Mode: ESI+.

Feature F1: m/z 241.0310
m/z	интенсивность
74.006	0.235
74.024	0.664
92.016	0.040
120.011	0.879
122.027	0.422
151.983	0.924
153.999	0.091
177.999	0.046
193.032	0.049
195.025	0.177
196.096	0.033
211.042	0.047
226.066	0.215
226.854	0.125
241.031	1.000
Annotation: C6H12N2O4S2, seen as [M+H]+. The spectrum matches Cystine, NC(CSSCC(N)C(=O)O)C(=O)O (MSI level 2). No standard was run, so an isomer is possible. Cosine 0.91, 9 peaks. CE 30.
Peak assignments: 74.006 C2H4NS+; 74.024 C2H4NO2+; 92.016 C2H6NOS+; 120.011 C3H6NO2S+; 122.027 C3H8NO2S+; 151.983 C3H6NO2S2+; 153.999 C3H8NO2S2+; 177.999 C5H8NO2S2+; 195.025 C5H11N2O2S2+; 241.031 precursor

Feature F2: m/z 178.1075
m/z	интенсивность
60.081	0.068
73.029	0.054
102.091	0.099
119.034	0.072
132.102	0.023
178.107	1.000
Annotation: Composition C7H16NO4+; not identified further. CE 30.
Chance of each structure for C7H15NO4 [M+H]+: Anthopleurine, C[N+](C)(C)CC(O)C(O)C(=O)[O-] (35%); not listed (65%)
Peak assignments: 60.081 C3H10N+; 73.029 C3H5O2+; 102.091 C5H12NO+; 119.034 C4H7O4+; 132.102 C6H14NO2+; 178.107 precursor

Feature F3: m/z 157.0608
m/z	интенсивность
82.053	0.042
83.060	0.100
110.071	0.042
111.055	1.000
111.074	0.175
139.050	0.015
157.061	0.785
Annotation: Composition C6H9N2O3+; not identified further. Class: Azoles. CE 30.
Peak assignments: 83.060 C4H7N2+; 111.055 C5H7N2O+; 157.061 precursor
